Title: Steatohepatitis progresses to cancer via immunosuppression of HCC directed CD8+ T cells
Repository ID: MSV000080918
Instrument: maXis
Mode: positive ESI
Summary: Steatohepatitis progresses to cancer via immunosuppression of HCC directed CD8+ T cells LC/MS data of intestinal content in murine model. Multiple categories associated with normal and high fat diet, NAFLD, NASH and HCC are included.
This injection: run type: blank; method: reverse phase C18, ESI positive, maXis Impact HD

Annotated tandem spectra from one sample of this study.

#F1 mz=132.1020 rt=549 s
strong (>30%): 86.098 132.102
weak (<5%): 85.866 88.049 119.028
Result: Likely formula C6H13NO2 ([M+H]+, ion C6H14NO2+). Class: Carboxylic acids and derivatives.
Possible structures for C6H13NO2 [M+H]+ (probability): Isoleucine, CCC(C)C(N)C(=O)O: 26%; Leucine, CC(C)CC(N)C(=O)O: 5%; something else: 69%
Peaks: m/z 86.098 C5H12N+ (loss of CH2O2); m/z 132.102 precursor

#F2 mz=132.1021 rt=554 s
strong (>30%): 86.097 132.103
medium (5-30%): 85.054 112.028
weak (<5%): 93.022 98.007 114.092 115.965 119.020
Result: Likely formula C6H13NO2 ([M+H]+, ion C6H14NO2+). Class: Carboxylic acids and derivatives.
Possible structures for C6H13NO2 [M+H]+ (probability): Leucine, CC(C)CC(N)C(=O)O: 13%; Isoleucine, CCC(C)C(N)C(=O)O: 5%; something else: 82%
Peaks: m/z 86.097 C5H12N+ (loss of CH2O2); m/z 132.103 precursor

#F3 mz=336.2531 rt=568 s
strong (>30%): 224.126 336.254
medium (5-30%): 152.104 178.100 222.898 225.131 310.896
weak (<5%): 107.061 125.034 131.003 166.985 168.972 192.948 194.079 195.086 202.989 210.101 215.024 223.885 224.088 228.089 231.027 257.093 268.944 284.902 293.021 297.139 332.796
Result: Ion formula C20H34NO3+; adduct and structure open.
Peaks: m/z 194.079 C10H12NO3+ (loss of C10H22); m/z 224.126 C12H18NO3+ (loss of C8H16); m/z 336.254 precursor

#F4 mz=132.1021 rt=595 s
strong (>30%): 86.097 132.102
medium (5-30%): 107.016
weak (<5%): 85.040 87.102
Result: Likely formula C6H13NO2 ([M+H]+, ion C6H14NO2+). Class: Carboxylic acids and derivatives.
Possible structures for C6H13NO2 [M+H]+ (probability): Leucine, CC(C)CC(N)C(=O)O: 26%; something else: 74%
Peaks: m/z 86.097 C5H12N+ (loss of CH2O2); m/z 132.102 precursor

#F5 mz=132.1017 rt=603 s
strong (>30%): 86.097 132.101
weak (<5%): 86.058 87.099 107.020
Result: Likely formula C6H13NO2 ([M+H]+, ion C6H14NO2+). Class: Carboxylic acids and derivatives.
Possible structures for C6H13NO2 [M+H]+ (probability): 2-(propylamino)propanoic acid, CCCNC(C)C(=O)O: 7%; Leucine, CC(C)CC(N)C(=O)O: 7%; something else: 86%
Peaks: m/z 86.097 C5H12N+ (loss of CH2O2); m/z 132.101 precursor

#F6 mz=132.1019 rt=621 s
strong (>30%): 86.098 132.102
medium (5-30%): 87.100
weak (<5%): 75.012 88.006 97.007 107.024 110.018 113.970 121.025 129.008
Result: Likely formula C6H13NO2 ([M+H]+, ion C6H14NO2+). Class: Carboxylic acids and derivatives.
Possible structures for C6H13NO2 [M+H]+ (probability): Leucine, CC(C)CC(N)C(=O)O: 26%; something else: 74%
Peaks: m/z 86.098 C5H12N+ (loss of CH2O2); m/z 132.102 precursor

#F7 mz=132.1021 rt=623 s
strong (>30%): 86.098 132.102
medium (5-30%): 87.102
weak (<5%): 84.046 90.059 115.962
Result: Likely formula C6H13NO2 ([M+H]+, ion C6H14NO2+). Class: Carboxylic acids and derivatives.
Possible structures for C6H13NO2 [M+H]+ (probability): Leucine, CC(C)CC(N)C(=O)O: 32%; Isoleucine, CCC(C)C(N)C(=O)O: 5%; something else: 63%
Peaks: m/z 86.098 C5H12N+ (loss of CH2O2); m/z 132.102 precursor

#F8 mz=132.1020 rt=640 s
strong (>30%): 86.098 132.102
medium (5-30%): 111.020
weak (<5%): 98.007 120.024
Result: Likely formula C6H13NO2 ([M+H]+, ion C6H14NO2+). Class: Carboxylic acids and derivatives.
Possible structures for C6H13NO2 [M+H]+ (probability): Isoleucine, CCC(C)C(N)C(=O)O: 26%; Leucine, CC(C)CC(N)C(=O)O: 5%; something else: 69%
Peaks: m/z 86.098 C5H12N+ (loss of CH2O2); m/z 132.102 precursor

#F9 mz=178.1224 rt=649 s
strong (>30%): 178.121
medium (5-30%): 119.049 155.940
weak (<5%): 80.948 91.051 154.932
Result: Ion formula C11H16NO+; adduct and structure open.
Peaks: m/z 119.049 C8H7O+ (loss of C3H9N); m/z 178.121 precursor

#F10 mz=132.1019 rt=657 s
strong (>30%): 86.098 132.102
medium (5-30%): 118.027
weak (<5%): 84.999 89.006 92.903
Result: Likely formula C6H13NO2 ([M+H]+, ion C6H14NO2+). Class: Carboxylic acids and derivatives.
Possible structures for C6H13NO2 [M+H]+ (probability): Isoleucine, CCC(C)C(N)C(=O)O: 26%; Leucine, CC(C)CC(N)C(=O)O: 5%; something else: 69%
Peaks: m/z 86.098 C5H12N+ (loss of CH2O2); m/z 132.102 precursor

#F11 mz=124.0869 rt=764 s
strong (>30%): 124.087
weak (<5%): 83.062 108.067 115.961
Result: Ion formula C6H10N3+; adduct and structure open.
Peaks: m/z 83.062 C4H7N2+ (loss of C2H3N); m/z 124.087 precursor

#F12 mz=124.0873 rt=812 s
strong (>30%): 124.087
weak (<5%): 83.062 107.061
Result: Ion formula C6H10N3+; adduct and structure open.
Peaks: m/z 107.061 C6H7N2+ (loss of NH3); m/z 124.087 precursor

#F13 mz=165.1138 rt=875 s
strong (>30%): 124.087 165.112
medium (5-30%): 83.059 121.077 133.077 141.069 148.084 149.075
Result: Ion formula C8H13N4+; adduct and structure open.
Peaks: m/z 83.059 C4H7N2+ (loss of C4H6N2); m/z 121.077 C7H9N2+ (loss of CH4N2); m/z 124.087 C6H10N3+ (loss of C2H3N); m/z 165.112 precursor
